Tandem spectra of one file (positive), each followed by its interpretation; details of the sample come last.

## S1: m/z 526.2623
* (526.2622) 1.00 = C22H36N7O8+ precursor
* (110.0703) 0.69 = C5H8N3+
* (227.1142) 0.50 = C9H15N4O3+
* (508.2499) 0.21 = C22H34N7O7+ (loss of H2O)
* (86.0956) 0.20 = C5H12N+
* (437.2145) 0.15 = C19H29N6O6+ (loss of C3H7NO2)
* (341.2142) 0.07
* (83.0591) 0.06 = C4H7N2+
* (409.2191) 0.06 = C18H29N6O5+ (loss of C4H7NO3)
* (509.2496) 0.06
* (397.2177) 0.05 = C17H29N6O5+ (loss of C5H7NO3)
* (228.1129) 0.05 = C13H14N3O+
* (244.1637) 0.04 = C11H22N3O3+
* (129.1018) 0.04
Identity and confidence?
Ion C22H36N7O8+, likely [M+H]+ of C22H35N7O8; structure open. Likely class: Polypeptides. Estimated probability 0.94. Retention time: 37 s.
Structure candidates for C22H35N7O8 [M+H]+, most likely first: CCC(C)C(NC(=O)CNC(=O)C(N)CCC(=O)O)C(=O)NC(Cc1cnc[nH]1)C(=O)NC(C)C(=O)O (in silico), p=14%; CC(C)CC(NC(=O)CNC(=O)C(N)CCC(=O)O)C(=O)NC(Cc1cnc[nH]1)C(=O)NC(C)C(=O)O, p=8%; other, p=78%

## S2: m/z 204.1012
* (204.1010) 1.00 = C12H14NO2+ precursor
* (188.0699) 0.93 = C11H10NO2+ (loss of CH4)
* (91.0524) 0.48
* (144.0804) 0.19 = C10H10N+ (loss of C2H4O2)
* (146.0594) 0.18 = C9H8NO+ (loss of C3H6O)
* (155.0811) 0.14
* (132.0784) 0.13
* (159.0903) 0.13
* (186.0914) 0.12 = C12H12NO+ (loss of H2O)
* (189.0717) 0.08
* (120.0799) 0.07
* (118.0642) 0.07 = C8H8N+ (loss of C4H6O2)
* (187.0734) 0.07 = C12H11O2+ (loss of NH3)
* (115.0537) 0.05 = C9H7+ (loss of C3H7NO2)
Identity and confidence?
The ion is C12H14NO2+. Estimated probability 0.93. Retention time: 54 s.

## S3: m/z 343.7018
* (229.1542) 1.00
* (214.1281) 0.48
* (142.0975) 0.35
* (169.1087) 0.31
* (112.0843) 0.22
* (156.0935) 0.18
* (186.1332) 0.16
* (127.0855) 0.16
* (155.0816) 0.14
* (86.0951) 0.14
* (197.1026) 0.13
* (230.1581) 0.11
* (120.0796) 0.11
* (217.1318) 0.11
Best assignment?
No annotation. Retention time: 151 s.

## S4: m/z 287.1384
* (287.1377) 1.00 = C16H19N2O3+ precursor
* (269.1274) 0.41 = C16H17N2O2+ (loss of H2O)
* (147.0911) 0.17 = C9H11N2+ (loss of C7H8O3)
* (241.1337) 0.09 = C15H17N2O+ (loss of CH2O2)
* (193.0953) 0.09 = C10H13N2O2+ (loss of C6H6O)
* (270.1308) 0.07
* (227.1160) 0.06 = C14H15N2O+ (loss of C2H4O2)
* (175.0846) 0.05
* (128.1064) 0.04 = C7H14NO+ (loss of C9H5NO2)
* (86.0955) 0.03 = C5H12N+
* (107.0480) 0.03 = C7H7O+ (loss of C9H12N2O2)
* (132.0684) 0.03
* (225.1010) 0.03 = C14H13N2O+ (loss of C2H6O2)
* (163.0853) 0.03 = C9H11N2O+ (loss of C7H8O2)
What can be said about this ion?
Ion C16H19N2O3+, likely [M+H]+ of C16H18N2O3; structure open. Estimated probability 0.91. Retention time: 165 s.

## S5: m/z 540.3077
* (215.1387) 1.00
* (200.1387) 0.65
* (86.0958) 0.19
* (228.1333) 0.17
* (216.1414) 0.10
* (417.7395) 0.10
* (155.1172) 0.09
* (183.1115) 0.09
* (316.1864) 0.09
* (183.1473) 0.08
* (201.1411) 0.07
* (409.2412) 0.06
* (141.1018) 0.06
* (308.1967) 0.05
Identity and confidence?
Unknown. Retention time: 156 s.

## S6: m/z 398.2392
* (86.0955) 1.00 = C5H12N+
* (199.1813) 0.44 = C11H23N2O+ (loss of C7H9N3O4)
* (227.1743) 0.27 = C12H23N2O2+ (loss of C6H9N3O3)
* (175.1174) 0.09 = C6H15N4O2+
* (84.0794) 0.09 = C5H10N+
* (129.1022) 0.09
* (169.0980) 0.08
* (141.1018) 0.07 = C7H13N2O+
* (110.0677) 0.06
* (285.1565) 0.06
* (250.1368) 0.05
* (84.0437) 0.05 = C4H6NO+
* (195.1123) 0.05 = C10H15N2O2+
* (136.0743) 0.05 = C8H10NO+
Best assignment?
The ion is C18H32N5O5+. Another ion of the same compound would help confirm this. Estimated probability 0.95. Retention time: 136 s.

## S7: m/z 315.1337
* (297.1235) 1.00 = C17H17N2O3+ (loss of H2O)
* (315.1332) 0.65 = C17H19N2O4+ precursor
* (209.1065) 0.27 = C14H13N2+ (loss of C3H6O4)
* (223.1218) 0.22 = C15H15N2+ (loss of C2H4O4)
* (298.1266) 0.17
* (251.1174) 0.12 = C16H15N2O+ (loss of CH2O2 + H2O)
* (269.1281) 0.10 = C16H17N2O2+ (loss of CH2O2)
* (207.0907) 0.10 = C14H11N2+ (loss of C3H8O4)
* (145.0752) 0.08 = C9H9N2+ (loss of C8H10O4)
* (195.0910) 0.08 = C13H11N2+ (loss of C4H8O4)
* (208.0963) 0.07 = C11H14NO3+ (loss of C6H5NO)
* (237.1003) 0.07 = C15H13N2O+ (loss of C2H6O3)
* (194.0828) 0.04
* (168.0790) 0.04
Annotation?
Ion C17H19N2O4+, likely [M+H]+ of C17H18N2O4; structure open. Estimated probability 0.95. Retention time: 172 s.

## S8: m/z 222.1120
* (222.1122) 1.00 = C12H16NO3+ precursor
* (204.1017) 0.69 = C12H14NO2+ (loss of H2O)
* (91.0535) 0.42 = C7H7+ (loss of C5H9NO3)
* (187.0748) 0.36 = C12H11O2+ (loss of H2O + NH3)
* (186.0909) 0.22 = C12H12NO+ (loss of 2 H2O)
* (144.0800) 0.15 = C10H10N+ (loss of C2H6O3)
* (101.0225) 0.10 = C4H5O3+ (loss of C8H11N)
* (159.0796) 0.09 = C11H11O+ (loss of CH5NO2)
* (205.1041) 0.08
* (141.0688) 0.07 = C11H9+ (loss of CH7NO3)
* (131.0835) 0.06
* (105.0689) 0.05 = C8H9+ (loss of C4H7NO3)
* (169.0638) 0.05 = C12H9O+ (loss of 2 H2O + NH3)
* (131.0493) 0.04 = C9H7O+ (loss of C3H9NO2)
Identity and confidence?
The ion is C12H16NO3+. Estimated probability 1.00. Retention time: 49 s.

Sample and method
Source given for the study: Homo sapiens
Mass spectrometer: maXis
Strain: Klebsiella sp. OBRC7
Setting: aerobic
Extract: SPE, 100% methanol elution
Method: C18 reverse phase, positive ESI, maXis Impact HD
Material: culture supernatant
Medium: reinforced clostridial medium
Data set: HMP cultures full set
MassIVE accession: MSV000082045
